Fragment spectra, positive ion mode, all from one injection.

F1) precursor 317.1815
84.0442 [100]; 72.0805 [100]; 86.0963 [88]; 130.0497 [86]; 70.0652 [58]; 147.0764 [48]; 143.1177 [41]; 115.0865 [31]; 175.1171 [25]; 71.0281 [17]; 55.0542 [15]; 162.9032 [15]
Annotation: C13H25N4O5+; most likely C13H24N4O5 as [M+H]+. No structure assigned. Observed at 8.6 min. Energy setting: 50.
Assigned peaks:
- 147.0764 C5H11N2O3+
- 143.1177 C7H15N2O+
- 130.0497 C5H8NO3+
- 115.0865 C5H11N2O+
- 86.0963 C5H12N+
- 84.0442 C4H6NO+
- 72.0805 C4H10N+
- 70.0652 C4H8N+
- 55.0542 C4H7+

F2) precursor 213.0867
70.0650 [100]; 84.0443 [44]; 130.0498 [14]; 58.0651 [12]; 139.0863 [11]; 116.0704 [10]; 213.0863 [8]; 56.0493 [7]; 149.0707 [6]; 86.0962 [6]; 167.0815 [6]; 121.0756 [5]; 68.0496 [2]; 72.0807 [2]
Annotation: Composition C9H13N2O4+; not identified further. Class: Carboxylic acids and derivatives. Observed at 8.1 min. Energy setting: 50.
Assigned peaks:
- 213.0863 precursor
- 167.0815 C8H11N2O2+ (loss of CH2O2)
- 149.0707 C8H9N2O+ (loss of CH2O2 + H2O)
- 139.0863 C7H11N2O+ (loss of C2H2O3)
- 130.0498 C5H8NO3+ (loss of C4H5NO)
- 121.0756 C7H9N2+ (loss of C2H4O4)
- 116.0704 C5H10NO2+ (loss of C4H3NO2)
- 84.0443 C4H6NO+
- 70.0650 C4H8N+
- 58.0651 C3H8N+
- 56.0493 C3H6N+

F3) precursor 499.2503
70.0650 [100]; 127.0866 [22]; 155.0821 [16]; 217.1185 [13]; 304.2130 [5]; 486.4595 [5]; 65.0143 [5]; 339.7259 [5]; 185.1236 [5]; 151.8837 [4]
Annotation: C21H35N6O8+; most likely C21H34N6O8 as [M+H]+. No structure assigned. Class: Polypeptides. Observed at 8.8 min. Energy setting: 50.
Assigned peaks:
- 304.2130 C16H26N5O+
- 155.0821 C7H11N2O2+
- 127.0866 C6H11N2O+
- 70.0650 C4H8N+
- 65.0143 C3HN2+

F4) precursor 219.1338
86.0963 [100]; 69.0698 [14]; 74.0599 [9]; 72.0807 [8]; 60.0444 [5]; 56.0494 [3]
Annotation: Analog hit: gamma-Glutamyl-2-aminobutyric acid | CCC(NC(=O)CCC(N)C(=O)O)C(=O)O | [M+H]+ | delta -13.9793 | +H2 -O. 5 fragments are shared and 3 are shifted. Likely C9H18N2O4, observed as [M+H]+. Reads as a carbonyl reduced to CH2. Treat the relationship as a lead only. Observed at 8.6 min. Energy setting: 50.
Assigned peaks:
- 86.0963 C5H12N+
- 74.0599 C3H8NO+
- 72.0807 C4H10N+
- 69.0698 C5H9+
- 60.0444 C2H6NO+
- 56.0494 C3H6N+

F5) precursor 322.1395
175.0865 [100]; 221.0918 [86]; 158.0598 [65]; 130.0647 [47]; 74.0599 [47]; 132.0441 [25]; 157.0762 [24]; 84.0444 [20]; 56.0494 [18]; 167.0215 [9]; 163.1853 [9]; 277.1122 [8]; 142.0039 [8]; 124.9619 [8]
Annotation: C15H20N3O5+; most likely C15H19N3O5 as [M+H]+. No structure assigned. Class: Carboxylic acids and derivatives. Observed at 8.2 min. Energy setting: 50.
Assigned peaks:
- 221.0918 C11H13N2O3+
- 175.0865 C10H11N2O+
- 158.0598 C10H8NO+
- 157.0762 C10H9N2+
- 132.0441 C8H6NO+
- 130.0647 C9H8N+
- 84.0444 C4H6NO+
- 74.0599 C3H8NO+
- 56.0494 C3H6N+
Chance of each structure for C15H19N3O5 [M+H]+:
- CC(O)C(N)C(=O)NC(CC1C(=O)Nc2ccccc21)C(=O)O (in silico), p=11%
- CC(O)C(NC(=O)C(N)CC1C(=O)Nc2ccccc21)C(=O)O (in silico), p=8%
- not listed, p=81%

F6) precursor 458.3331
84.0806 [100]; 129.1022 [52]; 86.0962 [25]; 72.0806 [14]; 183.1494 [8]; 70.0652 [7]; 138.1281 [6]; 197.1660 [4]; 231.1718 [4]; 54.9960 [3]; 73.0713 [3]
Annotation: Composition C22H44N5O5+; not identified further. Class: Polypeptides. Observed at 8.6 min. Energy setting: 50.
Assigned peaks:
- 183.1494 C10H19N2O+
- 138.1281 C9H16N+
- 129.1022 C6H13N2O+
- 86.0962 C5H12N+
- 84.0806 C5H10N+
- 72.0806 C4H10N+
- 70.0652 C4H8N+

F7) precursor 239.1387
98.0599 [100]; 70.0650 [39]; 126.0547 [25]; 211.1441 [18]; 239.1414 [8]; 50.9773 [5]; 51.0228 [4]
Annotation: Composition C12H19N2O3+; not identified further. Observed at 8.2 min. Energy setting: 50.
Assigned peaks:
- 239.1414 precursor
- 211.1441 C11H19N2O2+ (loss of CO)
- 126.0547 C6H8NO2+
- 98.0599 C5H8NO+
- 70.0650 C4H8N+
- 51.0228 C4H3+
Chance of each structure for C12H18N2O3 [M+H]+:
- O=C1CCCN1CC(=O)N1CC(O)(C2CC2)C1, p=14%
- not listed, p=86%

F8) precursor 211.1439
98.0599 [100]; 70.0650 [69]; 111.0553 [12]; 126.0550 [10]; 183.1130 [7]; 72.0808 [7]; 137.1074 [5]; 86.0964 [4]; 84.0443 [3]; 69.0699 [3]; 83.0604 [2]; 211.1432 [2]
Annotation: Composition C11H19N2O2+; not identified further. Class: Carboxylic acids and derivatives. Observed at 8.2 min. Energy setting: 50.
Assigned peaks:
- 211.1432 precursor
- 183.1130 C9H15N2O2+ (loss of C2H4)
- 137.1074 C8H13N2+ (loss of C3H6O2)
- 126.0550 C6H8NO2+ (loss of C5H11N)
- 111.0553 C5H7N2O+
- 98.0599 C5H8NO+
- 72.0808 C4H10N+
- 70.0650 C4H8N+

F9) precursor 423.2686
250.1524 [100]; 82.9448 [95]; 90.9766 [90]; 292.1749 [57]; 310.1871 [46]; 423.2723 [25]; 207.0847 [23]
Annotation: C18H36N6NaO4+; most likely C18H36N6O4 as [M+Na]+. No structure assigned. Observed at 8.4 min. Energy setting: 50.
Assigned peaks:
- 423.2723 precursor
- 310.1871 C14H24N5O3+
- 292.1749 C12H23N5NaO2+
- 250.1524 C11H21N3NaO2+
- 207.0847 C7H12N4NaO2+

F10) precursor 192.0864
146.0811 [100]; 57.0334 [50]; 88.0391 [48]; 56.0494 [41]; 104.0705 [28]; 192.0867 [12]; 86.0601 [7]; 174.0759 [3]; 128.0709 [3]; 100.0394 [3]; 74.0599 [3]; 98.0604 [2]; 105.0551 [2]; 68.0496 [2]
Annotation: C7H14NO5+; most likely C7H13NO5 as [M+H]+. No structure assigned. Class: Carboxylic acids and derivatives. Observed at 8.1 min. Energy setting: 50.
Assigned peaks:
- 192.0867 precursor
- 146.0811 C6H12NO3+ (loss of CH2O2)
- 104.0705 C4H10NO2+ (loss of C3H4O3)
- 88.0391 C3H6NO2+
- 86.0601 C4H8NO+
- 57.0334 C3H5O+
- 56.0494 C3H6N+
Chance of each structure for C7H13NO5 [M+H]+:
- CC1(C(=O)O)NC(CO)(CO)CO1, p=34%
- not listed, p=66%

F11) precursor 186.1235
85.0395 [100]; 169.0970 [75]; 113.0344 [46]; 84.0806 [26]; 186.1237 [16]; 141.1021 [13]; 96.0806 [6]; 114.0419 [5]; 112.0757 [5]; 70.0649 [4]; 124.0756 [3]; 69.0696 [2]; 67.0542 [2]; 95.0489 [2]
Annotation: Composition C8H16N3O2+; not identified further. Class: Carboxylic acids and derivatives. Observed at 8.2 min. Energy setting: 50.
Assigned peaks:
- 186.1237 precursor
- 169.0970 C8H13N2O2+ (loss of NH3)
- 141.1021 C7H13N2O+ (loss of CH3NO)
- 113.0344 C4H5N2O2+ (loss of C4H11N)
- 112.0757 C6H10NO+ (loss of C2H6N2O)
- 96.0806 C6H10N+ (loss of C2H6N2O2)
- 85.0395 C3H5N2O+
- 84.0806 C5H10N+
- 70.0649 C4H8N+
Chance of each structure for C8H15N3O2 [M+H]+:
- NCCCCC1NC(=O)CNC1=O, p=34%
- not listed, p=66%

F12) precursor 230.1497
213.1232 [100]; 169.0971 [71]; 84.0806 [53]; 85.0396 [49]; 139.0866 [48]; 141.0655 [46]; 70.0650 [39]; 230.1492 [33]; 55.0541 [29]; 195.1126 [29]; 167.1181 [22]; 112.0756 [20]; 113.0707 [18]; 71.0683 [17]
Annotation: C10H20N3O3+; most likely C10H19N3O3 as [M+H]+. No structure assigned. Observed at 8.4 min. Energy setting: 50.
Assigned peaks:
- 230.1492 precursor
- 213.1232 C10H17N2O3+ (loss of NH3)
- 195.1126 C10H15N2O2+ (loss of H2O + NH3)
- 169.0971 C8H13N2O2+ (loss of C2H7NO)
- 167.1181 C9H15N2O+ (loss of CH5NO2)
- 141.0655 C6H9N2O2+ (loss of C4H11NO)
- 139.0866 C7H11N2O+ (loss of C3H9NO2)
- 113.0707 C5H9N2O+
- 112.0756 C6H10NO+
- 85.0396 C3H5N2O+
- 84.0806 C5H10N+
- 70.0650 C4H8N+
- 55.0541 C4H7+
Chance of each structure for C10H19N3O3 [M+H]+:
- CC(O)C1NC(=O)C(CCCCN)NC1=O (in silico), p=13%
- not listed, p=87%

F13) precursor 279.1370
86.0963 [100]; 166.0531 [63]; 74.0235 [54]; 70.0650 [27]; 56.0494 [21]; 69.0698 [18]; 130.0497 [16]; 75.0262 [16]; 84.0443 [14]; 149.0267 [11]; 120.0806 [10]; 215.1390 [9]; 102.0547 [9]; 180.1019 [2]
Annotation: Composition C11H23N2O4S+; not identified further. Class: Carboxylic acids and derivatives. Observed at 8.2 min. Energy setting: 50.
Assigned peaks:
- 215.1390 C10H19N2O3+ (loss of CH4OS)
- 166.0531 C5H12NO3S+
- 149.0267 C5H9O3S+
- 130.0497 C5H8NO3+
- 120.0806 C8H10N+
- 102.0547 C4H8NO2+
- 86.0963 C5H12N+
- 84.0443 C4H6NO+
- 74.0235 C2H4NO2+
- 70.0650 C4H8N+
- 69.0698 C5H9+
- 56.0494 C3H6N+

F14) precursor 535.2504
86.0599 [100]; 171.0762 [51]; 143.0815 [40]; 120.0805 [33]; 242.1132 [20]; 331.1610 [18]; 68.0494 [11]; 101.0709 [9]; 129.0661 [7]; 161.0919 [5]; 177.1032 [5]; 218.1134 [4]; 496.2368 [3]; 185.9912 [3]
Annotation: C24H35N6O8+; most likely C24H34N6O8 as [M+H]+. No structure assigned. Class: Carboxylic acids and derivatives. Observed at 8.1 min. Energy setting: 50.
Assigned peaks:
- 331.1610 C13H23N4O6+
- 242.1132 C10H16N3O4+
- 218.1134 C8H16N3O4+
- 171.0762 C7H11N2O3+
- 161.0919 C6H13N2O3+
- 143.0815 C6H11N2O2+
- 129.0661 C5H9N2O2+
- 120.0805 C8H10N+
- 101.0709 C4H9N2O+
- 86.0599 C4H8NO+
- 68.0494 C4H6N+
Chance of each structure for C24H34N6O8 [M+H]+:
- CC(NC(=O)C(C)NC(=O)CNC(=O)C1CC(O)CN1C(=O)C(Cc1ccccc1)NC(=O)CN)C(=O)O (in silico), p=19%
- not listed, p=81%

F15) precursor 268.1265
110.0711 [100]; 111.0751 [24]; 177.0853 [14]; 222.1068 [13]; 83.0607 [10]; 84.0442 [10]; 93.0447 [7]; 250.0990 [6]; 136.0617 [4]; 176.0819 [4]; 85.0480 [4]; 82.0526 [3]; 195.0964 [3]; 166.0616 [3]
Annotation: Composition C10H19N3NaO4+; not identified further. This ion alone may not settle the call. Observed at 8.6 min. Energy setting: 50.
Assigned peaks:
- 176.0819 C9H10N3O+ (loss of CH9NaO3)
- 110.0711 C5H8N3+
- 93.0447 C5H5N2+
- 84.0442 C4H6NO+
- 83.0607 C4H7N2+

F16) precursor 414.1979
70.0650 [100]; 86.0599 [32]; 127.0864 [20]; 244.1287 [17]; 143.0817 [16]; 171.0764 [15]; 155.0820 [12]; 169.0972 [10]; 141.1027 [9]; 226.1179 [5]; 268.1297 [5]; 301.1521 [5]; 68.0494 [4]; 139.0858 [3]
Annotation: C17H28N5O7+; most likely C17H27N5O7 as [M+H]+. No structure assigned. Class: Polypeptides. Observed at 8.7 min. Energy setting: 50.
Assigned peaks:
- 268.1297 C12H18N3O4+
- 244.1287 C10H18N3O4+
- 226.1179 C10H16N3O3+
- 171.0764 C7H11N2O3+
- 169.0972 C8H13N2O2+
- 155.0820 C7H11N2O2+
- 143.0817 C6H11N2O2+
- 141.1027 C7H13N2O+
- 127.0864 C6H11N2O+
- 86.0599 C4H8NO+
- 70.0650 C4H8N+
- 68.0494 C4H6N+
Chance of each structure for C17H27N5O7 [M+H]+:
- CC(NC(=O)C1CCCN1C(=O)CNC(=O)C1CC(O)CN1)C(=O)NCC(=O)O (in silico), p=17%
- not listed, p=83%

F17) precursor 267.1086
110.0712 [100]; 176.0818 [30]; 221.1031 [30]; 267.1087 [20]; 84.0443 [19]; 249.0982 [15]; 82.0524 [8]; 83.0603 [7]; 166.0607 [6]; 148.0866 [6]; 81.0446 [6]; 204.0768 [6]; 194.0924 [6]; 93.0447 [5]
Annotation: Composition C11H15N4O4+; not identified further. Class: Carboxylic acids and derivatives. Observed at 8.6 min. Energy setting: 50.
Assigned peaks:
- 267.1087 precursor
- 249.0982 C11H13N4O3+ (loss of H2O)
- 221.1031 C10H13N4O2+ (loss of CH2O2)
- 204.0768 C10H10N3O2+ (loss of CH5NO2)
- 194.0924 C9H12N3O2+ (loss of C2H3NO2)
- 176.0818 C9H10N3O+ (loss of C2H5NO3)
- 166.0607 C7H8N3O2+
- 148.0866 C8H10N3+
- 110.0712 C5H8N3+
- 93.0447 C5H5N2+
- 84.0443 C4H6NO+
- 83.0603 C4H7N2+
- 81.0446 C4H5N2+

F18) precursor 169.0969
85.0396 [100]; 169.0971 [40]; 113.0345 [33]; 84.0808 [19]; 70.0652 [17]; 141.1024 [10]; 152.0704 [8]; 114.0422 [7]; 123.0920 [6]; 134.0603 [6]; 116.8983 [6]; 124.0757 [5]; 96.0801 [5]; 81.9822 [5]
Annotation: Composition C8H13N2O2+; not identified further. May be an in-source fragment. Observed at 8.2 min. Energy setting: 50.
Assigned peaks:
- 169.0971 precursor
- 152.0704 C8H10NO2+ (loss of NH3)
- 141.1024 C7H13N2O+ (loss of CO)
- 134.0603 C8H8NO+ (loss of H2O + NH3)
- 124.0757 C7H10NO+ (loss of CH3NO)
- 123.0920 C7H11N2+ (loss of CH2O2)
- 113.0345 C4H5N2O2+ (loss of C4H8)
- 96.0801 C6H10N+ (loss of C2H3NO2)
- 85.0396 C3H5N2O+ (loss of C5H8O)
- 84.0808 C5H10N+ (loss of C3H3NO2)
- 70.0652 C4H8N+ (loss of C4H5NO2)

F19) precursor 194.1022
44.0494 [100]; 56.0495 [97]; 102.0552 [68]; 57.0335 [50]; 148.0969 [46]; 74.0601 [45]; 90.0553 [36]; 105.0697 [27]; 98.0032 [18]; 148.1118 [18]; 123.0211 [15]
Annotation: C7H16NO5+; most likely C7H15NO5 as [M+H]+. No structure assigned. Class: Carboxylic acids and derivatives. Observed at 8.5 min. Energy setting: 50.
Assigned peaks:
- 148.0969 C6H14NO3+ (loss of CH2O2)
- 102.0552 C4H8NO2+ (loss of C3H8O3)
- 90.0553 C3H8NO2+
- 74.0601 C3H8NO+
- 57.0335 C3H5O+
- 56.0495 C3H6N+
- 44.0494 C2H6N+
Chance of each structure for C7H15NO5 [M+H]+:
- CC(NCC(O)C(O)CO)C(=O)O, p=32%
- CC(NC(CO)(CO)CO)C(=O)O, p=16%
- CC(O)C(=O)NC(CO)(CO)CO, p=4%
- not listed, p=48%

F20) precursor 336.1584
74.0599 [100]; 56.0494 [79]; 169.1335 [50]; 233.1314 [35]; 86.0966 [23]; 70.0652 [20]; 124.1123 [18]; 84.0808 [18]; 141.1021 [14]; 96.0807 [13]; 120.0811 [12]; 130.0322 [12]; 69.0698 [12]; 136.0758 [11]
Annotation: C13H26N3O5S+; most likely C13H25N3O5S as [M+H]+. No structure assigned. Class: Polypeptides. Observed at 8.2 min. Energy setting: 50.
Assigned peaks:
- 233.1314 C10H21N2O2S+
- 169.1335 C9H17N2O+
- 141.1021 C7H13N2O+
- 136.0758 C8H10NO+
- 130.0322 C5H8NOS+
- 124.1123 C8H14N+
- 120.0811 C8H10N+
- 96.0807 C6H10N+
- 86.0966 C5H12N+
- 84.0808 C5H10N+
- 74.0599 C3H8NO+
- 70.0652 C4H8N+
- 69.0698 C5H9+
- 56.0494 C3H6N+

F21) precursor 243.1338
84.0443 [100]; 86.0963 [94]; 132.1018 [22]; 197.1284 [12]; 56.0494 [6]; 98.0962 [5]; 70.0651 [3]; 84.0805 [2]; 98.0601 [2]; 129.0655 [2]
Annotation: Level 3: related to the [M+H]+ ion of Pyroglutamylvaline, CC(C)C(NC(=O)C1CCC(=O)N1)C(=O)O, with +CH2 (+14.0157 Da). (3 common, 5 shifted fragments) That gives C11H18N2O4 ([M+H]+). Suggests one more CH2 (methylated form or homolog). The link is tentative. Observed at 8.6 min. Energy setting: 50.
Assigned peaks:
- 197.1284 C10H17N2O2+ (loss of CH2O2)
- 132.1018 C6H14NO2+
- 129.0655 C5H9N2O2+
- 98.0601 C5H8NO+
- 86.0963 C5H12N+
- 84.0805 C5H10N+
- 84.0443 C4H6NO+
- 70.0651 C4H8N+
- 56.0494 C3H6N+

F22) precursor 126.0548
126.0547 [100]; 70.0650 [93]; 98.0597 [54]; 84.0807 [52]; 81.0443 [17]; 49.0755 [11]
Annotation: Composition C6H8NO2+; not identified further. Observed at 8.2 min. Energy setting: 50.
Assigned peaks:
- 126.0547 precursor
- 98.0597 C5H8NO+ (loss of CO)
- 70.0650 C4H8N+ (loss of C2O2)

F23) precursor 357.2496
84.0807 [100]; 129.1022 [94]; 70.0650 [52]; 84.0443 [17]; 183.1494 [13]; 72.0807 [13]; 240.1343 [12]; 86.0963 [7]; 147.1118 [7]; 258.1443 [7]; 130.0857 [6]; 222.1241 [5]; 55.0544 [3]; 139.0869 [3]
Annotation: C17H33N4O4+; most likely C17H32N4O4 as [M+H]+. No structure assigned. Observed at 8.8 min. Energy setting: 50.
Assigned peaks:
- 258.1443 C11H20N3O4+ (loss of C6H13N)
- 240.1343 C11H18N3O3+
- 183.1494 C10H19N2O+
- 147.1118 C6H15N2O2+
- 130.0857 C6H12NO2+
- 129.1022 C6H13N2O+
- 86.0963 C5H12N+
- 84.0807 C5H10N+
- 84.0443 C4H6NO+
- 72.0807 C4H10N+
- 70.0650 C4H8N+

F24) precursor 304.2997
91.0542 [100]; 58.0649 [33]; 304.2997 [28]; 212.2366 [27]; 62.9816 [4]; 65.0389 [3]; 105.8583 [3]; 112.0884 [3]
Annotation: Composition C21H38N+; not identified further. Class: Benzene and substituted derivatives. Observed at 8.5 min. Energy setting: 50.
Assigned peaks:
- 304.2997 precursor
- 212.2366 C14H30N+ (loss of C7H8)
- 91.0542 C7H7+
- 58.0649 C3H8N+

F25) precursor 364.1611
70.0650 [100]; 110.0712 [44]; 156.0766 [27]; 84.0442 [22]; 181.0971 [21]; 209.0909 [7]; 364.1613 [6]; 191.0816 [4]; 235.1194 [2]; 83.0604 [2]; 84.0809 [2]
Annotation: C16H22N5O5+; most likely C16H21N5O5 as [M+H]+. No structure assigned. Class: Polypeptides. Observed at 8.8 min. Energy setting: 50.
Assigned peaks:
- 364.1613 precursor
- 191.0816 C10H11N2O2+
- 181.0971 C9H13N2O2+
- 156.0766 C6H10N3O2+
- 110.0712 C5H8N3+
- 84.0442 C4H6NO+
- 70.0650 C4H8N+
Chance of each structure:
- O=C1CCC(C(=O)N2CCCC2C(=O)NC(Cc2cnc[nH]2)C(=O)O)N1 as [M+H]+ (in silico), p=17%
- NC(CCC(=O)O)C(=O)N1CCCC1C(=O)NC(Cc1cnc[nH]1)C(=O)O as [M+H-H2O]+, p=8%
- O=C1CCC(C(=O)NC(CC2C=NC=N2)C(=O)N2CCCC2C(=O)O)N1 as [M+H]+, p=3%
- not listed, p=72%

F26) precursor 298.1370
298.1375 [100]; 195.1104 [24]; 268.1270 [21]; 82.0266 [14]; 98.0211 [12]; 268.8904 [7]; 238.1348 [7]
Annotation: C11H21N3NaO5+; most likely C11H21N3O5 as [M+Na]+. No structure assigned. Observed at 8.5 min. Energy setting: 50.
Assigned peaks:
- 298.1375 precursor
- 268.1270 C10H19N3NaO4+ (loss of CH2O)
- 195.1104 C8H16N2NaO2+
- 98.0211 C2H5NNaO2+
- 82.0266 C2H5NNaO+
Chance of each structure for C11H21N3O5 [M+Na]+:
- Ser-Ile-Gly, CCC(C)C(NC(=O)C(N)CO)C(=O)NCC(=O)O, p=8%
- Ser-Leu-Gly, CC(C)CC(NC(=O)C(N)CO)C(=O)NCC(=O)O, p=4%
- not listed, p=88%

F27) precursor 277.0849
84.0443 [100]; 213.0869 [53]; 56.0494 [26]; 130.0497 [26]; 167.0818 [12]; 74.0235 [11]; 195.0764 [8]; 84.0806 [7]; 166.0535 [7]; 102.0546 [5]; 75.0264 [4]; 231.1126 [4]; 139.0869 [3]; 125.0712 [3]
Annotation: Composition C10H17N2O5S+; not identified further. Class: Carboxylic acids and derivatives. Observed at 8.1 min. Energy setting: 50.
Assigned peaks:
- 213.0869 C9H13N2O4+ (loss of CH4OS)
- 195.0764 C9H11N2O3+ (loss of CH6O2S)
- 167.0818 C8H11N2O2+
- 166.0535 C5H12NO3S+
- 130.0497 C5H8NO3+
- 102.0546 C4H8NO2+
- 84.0806 C5H10N+
- 84.0443 C4H6NO+
- 74.0235 C2H4NO2+
- 56.0494 C3H6N+
Chance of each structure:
- C[S+]([O-])CCC(NC(=O)C(N)CCC(=O)O)C(=O)O as [M+H-H2O]+, p=15%
- CS(=O)CCC(NC(=O)C1CCC(=O)N1)C(=O)O as [M+H]+ (in silico), p=6%
- not listed, p=79%

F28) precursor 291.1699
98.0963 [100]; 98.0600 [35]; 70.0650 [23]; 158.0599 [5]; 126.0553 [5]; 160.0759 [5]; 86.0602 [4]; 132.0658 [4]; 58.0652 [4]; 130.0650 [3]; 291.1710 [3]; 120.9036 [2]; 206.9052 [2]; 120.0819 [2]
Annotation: C16H23N2O3+; most likely C16H22N2O3 as [M+H]+. No structure assigned. Observed at 8.2 min. Energy setting: 50.
Assigned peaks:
- 291.1710 precursor
- 160.0759 C10H10NO+
- 158.0599 C10H8NO+
- 132.0658 C5H10NO3+
- 126.0553 C6H8NO2+
- 98.0963 C6H12N+
- 98.0600 C5H8NO+
- 86.0602 C4H8NO+
- 70.0650 C4H8N+
- 58.0652 C3H8N+
Chance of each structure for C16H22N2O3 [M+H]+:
- ethyl piperidinoacetylaminobenzoate, CCOC(=O)c1ccc(NC(=O)CN2CCCCC2)cc1, p=40%
- CN1CCCCC1C(=O)NC(Cc1ccccc1)C(=O)O, p=26%
- not listed, p=34%

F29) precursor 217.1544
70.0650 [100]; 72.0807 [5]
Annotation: Composition C10H21N2O3+; not identified further. Class: Carboxylic acids and derivatives. Observed at 8.8 min. Energy setting: 50.
Assigned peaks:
- 72.0807 C4H10N+
- 70.0650 C4H8N+
Chance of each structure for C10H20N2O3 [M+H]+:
- Ornithine-C5:0, CCCCC(=O)NC(CCCN)C(=O)O, p=7%
- Valylvaline, CC(C)C(N)C(=O)NC(C(=O)O)C(C)C, p=4%
- not listed, p=89%

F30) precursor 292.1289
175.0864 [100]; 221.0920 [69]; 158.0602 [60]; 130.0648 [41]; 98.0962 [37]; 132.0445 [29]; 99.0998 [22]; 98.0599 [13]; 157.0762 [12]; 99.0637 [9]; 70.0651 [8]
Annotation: C14H18N3O4+; most likely C14H17N3O4 as [M+H]+. No structure assigned. Observed at 8.1 min. Energy setting: 50.
Assigned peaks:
- 221.0920 C11H13N2O3+ (loss of C3H5NO)
- 175.0864 C10H11N2O+
- 158.0602 C10H8NO+
- 157.0762 C10H9N2+
- 132.0445 C8H6NO+
- 130.0648 C9H8N+
- 98.0962 C6H12N+
- 98.0599 C5H8NO+
- 70.0651 C4H8N+
Chance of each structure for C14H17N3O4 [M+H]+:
- CC(N)C(=O)NC(CC1C(=O)Nc2ccccc21)C(=O)O (in silico), p=6%
- CC(NC(=O)C(N)CC1C(=O)Nc2ccccc21)C(=O)O (in silico), p=4%
- not listed, p=90%

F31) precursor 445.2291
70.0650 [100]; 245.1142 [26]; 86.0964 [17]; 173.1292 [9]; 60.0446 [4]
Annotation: C19H33N4O8+; most likely C19H32N4O8 as [M+H]+. No structure assigned. Class: Polypeptides. Observed at 8.7 min. Energy setting: 50.
Assigned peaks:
- 173.1292 C8H17N2O2+
- 86.0964 C5H12N+
- 70.0650 C4H8N+
- 60.0446 C2H6NO+

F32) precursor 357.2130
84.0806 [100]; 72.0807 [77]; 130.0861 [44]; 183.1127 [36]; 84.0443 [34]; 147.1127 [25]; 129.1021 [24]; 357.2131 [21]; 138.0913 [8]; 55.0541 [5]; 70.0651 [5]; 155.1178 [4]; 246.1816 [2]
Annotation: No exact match. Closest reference: PyroGlu-Pro-Lys, NCCCCC(NC(=O)C1CCCN1C(=O)C1CCC(=O)N1)C(=O)O ([M+H]+ 355.1976), shifted by +2.0157 (+H2). 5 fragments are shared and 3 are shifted. Formula C16H28N4O5, [M+H]+. Likely change: two more hydrogens (a reduced form). The link is tentative. Observed at 8.5 min. Energy setting: 50.
Assigned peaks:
- 357.2131 precursor
- 246.1816 C11H24N3O3+
- 183.1127 C9H15N2O2+
- 147.1127 C6H15N2O2+
- 130.0861 C6H12NO2+
- 129.1021 C6H13N2O+
- 84.0806 C5H10N+
- 84.0443 C4H6NO+
- 72.0807 C4H10N+
- 70.0651 C4H8N+

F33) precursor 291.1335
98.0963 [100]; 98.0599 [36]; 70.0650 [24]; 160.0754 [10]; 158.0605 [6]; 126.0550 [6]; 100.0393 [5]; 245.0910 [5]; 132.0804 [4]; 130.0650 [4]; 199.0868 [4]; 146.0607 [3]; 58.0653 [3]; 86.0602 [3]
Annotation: C15H19N2O4+; most likely C15H18N2O4 as [M+H]+. No structure assigned. Observed at 8.2 min. Energy setting: 50.
Assigned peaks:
- 245.0910 C13H13N2O3+ (loss of C2H6O)
- 160.0754 C10H10NO+
- 158.0605 C10H8NO+
- 132.0804 C9H10N+
- 130.0650 C9H8N+
- 126.0550 C6H8NO2+
- 100.0393 C4H6NO2+
- 98.0963 C6H12N+
- 98.0599 C5H8NO+
- 70.0650 C4H8N+

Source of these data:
Sample origin: Escherichia coli
MS platform: Thermo Orbitrap Exploris 240
Sample: time: 4 h; strain: clinical isolate; material: culture supernatant; dose: 4x MIC
Project: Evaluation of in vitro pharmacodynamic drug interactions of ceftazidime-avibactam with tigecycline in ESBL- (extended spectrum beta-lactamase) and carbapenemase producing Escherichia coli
